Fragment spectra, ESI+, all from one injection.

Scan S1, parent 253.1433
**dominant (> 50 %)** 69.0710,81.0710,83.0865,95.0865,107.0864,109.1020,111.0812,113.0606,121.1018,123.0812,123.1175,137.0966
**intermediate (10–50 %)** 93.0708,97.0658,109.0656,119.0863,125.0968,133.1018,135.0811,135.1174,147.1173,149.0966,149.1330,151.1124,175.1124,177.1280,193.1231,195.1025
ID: The ion is C14H21O4+. Estimated probability 0.99. Elutes at 12.8 min.

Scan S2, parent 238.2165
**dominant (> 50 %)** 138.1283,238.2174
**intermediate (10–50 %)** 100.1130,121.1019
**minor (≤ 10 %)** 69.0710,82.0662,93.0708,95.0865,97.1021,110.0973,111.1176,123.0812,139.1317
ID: Peaks explained: 138.1283 C9H16N+, 100.1130 C6H14N+, 93.0708 C7H9+. The ion is C15H28NO+. Estimated probability 1.00. Elutes at 12.6 min.

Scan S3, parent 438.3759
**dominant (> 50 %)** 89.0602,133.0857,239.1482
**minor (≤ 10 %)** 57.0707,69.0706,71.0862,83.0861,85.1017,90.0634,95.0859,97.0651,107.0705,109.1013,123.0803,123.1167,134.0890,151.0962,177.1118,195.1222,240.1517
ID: Not annotated. Elutes at 12.0 min.

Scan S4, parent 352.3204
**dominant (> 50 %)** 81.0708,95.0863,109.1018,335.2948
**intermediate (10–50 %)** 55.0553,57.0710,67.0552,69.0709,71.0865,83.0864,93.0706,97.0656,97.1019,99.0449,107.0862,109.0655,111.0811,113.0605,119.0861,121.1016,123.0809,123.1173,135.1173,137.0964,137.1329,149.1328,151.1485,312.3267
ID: The ion is C22H42NO2+. Estimated probability 1.00. Elutes at 12.4 min.

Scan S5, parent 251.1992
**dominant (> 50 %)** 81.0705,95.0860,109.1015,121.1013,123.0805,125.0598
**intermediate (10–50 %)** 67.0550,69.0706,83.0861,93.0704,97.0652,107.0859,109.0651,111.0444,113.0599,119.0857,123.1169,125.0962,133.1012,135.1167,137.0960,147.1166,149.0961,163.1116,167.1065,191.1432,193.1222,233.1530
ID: Ion C16H27O2+, likely [M+H]+ of C16H26O2; structure open. Estimated probability 0.95. Elutes at 12.2 min.

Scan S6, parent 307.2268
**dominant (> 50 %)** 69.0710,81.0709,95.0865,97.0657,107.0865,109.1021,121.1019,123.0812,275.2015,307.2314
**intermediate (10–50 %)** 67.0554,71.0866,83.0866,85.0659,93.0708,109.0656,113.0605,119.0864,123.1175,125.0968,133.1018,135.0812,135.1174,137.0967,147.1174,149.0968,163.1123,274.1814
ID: Unknown. Elutes at 13.1 min.

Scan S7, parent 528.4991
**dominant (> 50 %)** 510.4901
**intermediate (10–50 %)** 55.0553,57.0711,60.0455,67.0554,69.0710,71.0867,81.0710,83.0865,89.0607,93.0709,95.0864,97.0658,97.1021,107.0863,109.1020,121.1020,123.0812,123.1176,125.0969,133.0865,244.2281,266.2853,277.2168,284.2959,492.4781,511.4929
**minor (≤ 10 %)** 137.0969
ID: The ion is C32H66NO4+. Estimated probability 1.00. Elutes at 12.5 min.

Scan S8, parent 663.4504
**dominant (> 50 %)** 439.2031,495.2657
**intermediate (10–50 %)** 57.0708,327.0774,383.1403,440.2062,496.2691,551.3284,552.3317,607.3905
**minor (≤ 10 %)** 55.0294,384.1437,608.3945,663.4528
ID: Unknown. Elutes at 12.3 min.

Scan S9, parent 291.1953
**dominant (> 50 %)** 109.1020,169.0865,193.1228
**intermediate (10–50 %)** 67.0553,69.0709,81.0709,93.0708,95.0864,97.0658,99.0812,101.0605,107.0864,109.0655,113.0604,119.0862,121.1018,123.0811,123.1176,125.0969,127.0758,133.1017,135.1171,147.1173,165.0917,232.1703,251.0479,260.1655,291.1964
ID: Fragment formulas: 193.1228 C12H17O2+, 169.0865 C9H13O3+, 165.0917 C10H13O2+, 109.1020 C8H13+, 95.0864 C7H11+, 81.0709 C6H9+. The ion is C18H27O3+. Estimated probability 1.00. Elutes at 12.7 min.

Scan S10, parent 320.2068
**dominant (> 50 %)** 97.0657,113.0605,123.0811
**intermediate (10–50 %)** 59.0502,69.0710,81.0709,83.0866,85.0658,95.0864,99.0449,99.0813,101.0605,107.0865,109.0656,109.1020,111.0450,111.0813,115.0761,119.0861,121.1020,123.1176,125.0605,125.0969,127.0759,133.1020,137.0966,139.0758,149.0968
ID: Ion C15H30NO6+, likely [M+NH4]+ of C15H26O6; structure open. Estimated probability 0.95. Elutes at 13.0 min.
Ranked candidates for C15H26O6 [M+NH4]+: CC1(C)OCC(C2OC(C)(C)OC2C2COC(C)(C)O2)O1, p=0.11 | other, p=0.89

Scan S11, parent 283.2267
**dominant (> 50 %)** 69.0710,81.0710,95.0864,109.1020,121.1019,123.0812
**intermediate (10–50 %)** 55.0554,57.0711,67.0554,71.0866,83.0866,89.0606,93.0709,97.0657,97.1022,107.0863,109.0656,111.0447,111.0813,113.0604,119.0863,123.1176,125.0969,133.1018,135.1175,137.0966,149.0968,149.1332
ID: The ion is C17H31O3+. Estimated probability 0.99. Elutes at 13.2 min.

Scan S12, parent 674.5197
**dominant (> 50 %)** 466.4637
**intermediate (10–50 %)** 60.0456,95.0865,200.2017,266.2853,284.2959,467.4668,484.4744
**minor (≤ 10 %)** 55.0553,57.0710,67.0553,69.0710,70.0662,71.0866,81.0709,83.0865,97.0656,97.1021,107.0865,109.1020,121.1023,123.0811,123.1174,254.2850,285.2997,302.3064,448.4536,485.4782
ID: Fragments: 484.4744 C30H62NO3+, 466.4637 C30H60NO2+, 284.2959 C18H38NO+, 200.2017 C12H26NO+. Ion C37H72NO9+, likely [M+H]+ of C37H71NO9; structure open. Class: Sphingolipids. Estimated probability 0.94. Elutes at 12.8 min.

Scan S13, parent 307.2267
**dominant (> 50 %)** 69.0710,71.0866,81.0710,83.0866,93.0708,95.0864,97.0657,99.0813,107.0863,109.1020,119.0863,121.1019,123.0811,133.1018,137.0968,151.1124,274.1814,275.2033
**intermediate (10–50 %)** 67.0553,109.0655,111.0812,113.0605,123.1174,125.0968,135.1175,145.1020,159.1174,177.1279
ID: No annotation. Elutes at 12.9 min.

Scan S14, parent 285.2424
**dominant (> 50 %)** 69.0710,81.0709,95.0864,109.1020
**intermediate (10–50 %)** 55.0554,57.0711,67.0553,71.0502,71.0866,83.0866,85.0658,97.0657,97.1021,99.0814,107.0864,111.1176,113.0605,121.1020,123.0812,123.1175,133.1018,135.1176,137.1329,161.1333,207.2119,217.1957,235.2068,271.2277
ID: Level 3: related to the [M+H]+ ion of Methyl 12-hydroxyoctadecanoate, CCCCCCC(O)CCCCCCCCCCC(=O)OC, with -C2H6 (-30.0470 Da). That gives C17H32O3 ([M+H]+). Treat the relationship as a lead only. Elutes at 13.1 min.

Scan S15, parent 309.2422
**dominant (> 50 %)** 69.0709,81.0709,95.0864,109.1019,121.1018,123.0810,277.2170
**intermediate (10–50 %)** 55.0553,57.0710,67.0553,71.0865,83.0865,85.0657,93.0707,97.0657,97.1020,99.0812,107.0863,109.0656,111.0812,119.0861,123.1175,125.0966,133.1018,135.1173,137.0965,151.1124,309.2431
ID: Peaks explained: 109.1019 C8H13+, 95.0864 C7H11+, 81.0709 C6H9+, 69.0709 C5H9+. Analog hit: 5-(1,2,4a,5-tetramethyl-7-oxo-3,4,8,8a-tetrahydro-2H-naphthalen-1-yl)-3-methylpentanoic acid | CC1=CC(=O)CC2C1(C)CCC(C)C2(C)CCC(C)CC(=O)O | [M+H]+ | delta -12.0000 | -C. So [M+H]+ of C19H32O3. The formula is firmer than the structure. Elutes at 12.7 min.

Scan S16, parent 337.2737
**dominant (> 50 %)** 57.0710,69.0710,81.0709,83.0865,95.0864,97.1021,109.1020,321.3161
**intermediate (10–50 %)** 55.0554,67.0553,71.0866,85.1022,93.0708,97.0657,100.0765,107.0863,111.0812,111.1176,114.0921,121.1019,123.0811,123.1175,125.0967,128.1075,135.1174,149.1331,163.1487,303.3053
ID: The ion is C21H37O3+. Estimated probability 0.95. Elutes at 12.9 min.

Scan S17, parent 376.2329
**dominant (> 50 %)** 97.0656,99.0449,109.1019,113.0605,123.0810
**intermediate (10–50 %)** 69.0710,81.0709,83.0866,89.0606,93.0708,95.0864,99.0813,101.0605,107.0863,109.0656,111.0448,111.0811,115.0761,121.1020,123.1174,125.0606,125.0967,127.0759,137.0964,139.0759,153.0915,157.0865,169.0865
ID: Ion C18H34NO7+, likely [M+NH4]+ of C18H30O7; structure open. Estimated probability 0.96. Elutes at 13.3 min.

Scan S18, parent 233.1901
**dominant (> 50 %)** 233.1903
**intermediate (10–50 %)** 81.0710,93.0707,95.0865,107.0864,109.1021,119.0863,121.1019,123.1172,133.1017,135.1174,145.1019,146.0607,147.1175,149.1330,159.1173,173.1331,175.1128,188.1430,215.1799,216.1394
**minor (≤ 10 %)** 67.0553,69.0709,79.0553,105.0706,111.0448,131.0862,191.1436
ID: Assigned ions: 215.1799 C16H23+, 107.0864 C8H11+, 95.0865 C7H11+. The ion is C16H25O+. Estimated probability 1.00. Elutes at 12.6 min.

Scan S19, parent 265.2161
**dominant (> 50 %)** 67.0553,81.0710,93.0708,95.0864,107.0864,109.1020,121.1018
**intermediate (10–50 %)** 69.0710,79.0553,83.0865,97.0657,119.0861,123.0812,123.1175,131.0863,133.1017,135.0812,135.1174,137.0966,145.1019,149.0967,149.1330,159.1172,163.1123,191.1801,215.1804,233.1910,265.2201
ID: The ion is C17H29O2+. Estimated probability 1.00. Elutes at 13.2 min.

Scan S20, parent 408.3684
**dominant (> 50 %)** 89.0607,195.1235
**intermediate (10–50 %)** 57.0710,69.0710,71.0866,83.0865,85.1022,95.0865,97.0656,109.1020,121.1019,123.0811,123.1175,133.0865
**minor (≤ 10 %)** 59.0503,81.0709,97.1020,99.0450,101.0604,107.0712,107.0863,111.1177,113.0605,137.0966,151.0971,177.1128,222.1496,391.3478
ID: Ion C22H50NO5+, likely [M+NH4]+ of C22H46O5; structure open. Estimated probability 0.91. Elutes at 13.1 min.
Ranked candidates for C22H46O5 [M+NH4]+: 2-[2-[2-(2-tetradecoxyethoxy)ethoxy]ethoxy]ethanol, CCCCCCCCCCCCCCOCCOCCOCCOCCO, p=0.44 | other, p=0.56

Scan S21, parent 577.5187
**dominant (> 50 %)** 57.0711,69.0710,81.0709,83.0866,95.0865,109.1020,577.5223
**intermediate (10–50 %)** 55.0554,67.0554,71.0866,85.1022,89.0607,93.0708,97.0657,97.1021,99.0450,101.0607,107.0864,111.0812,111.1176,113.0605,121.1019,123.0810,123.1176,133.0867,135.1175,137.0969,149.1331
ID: The ion is C37H69O4+. Estimated probability 0.98. Elutes at 12.7 min.

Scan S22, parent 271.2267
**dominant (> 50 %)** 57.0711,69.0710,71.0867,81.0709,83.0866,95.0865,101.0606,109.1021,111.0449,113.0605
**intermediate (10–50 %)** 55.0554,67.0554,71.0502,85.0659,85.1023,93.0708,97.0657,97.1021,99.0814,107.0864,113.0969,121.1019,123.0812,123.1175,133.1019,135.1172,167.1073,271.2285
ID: The ion is C16H31O3+. Estimated probability 1.00. Elutes at 12.9 min.

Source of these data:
Listed for the study as a whole: Synechococcus, environmental samples
Instrument: Q Exactive
Material: algal extract
Method: Pos mode, MS2
Dataset: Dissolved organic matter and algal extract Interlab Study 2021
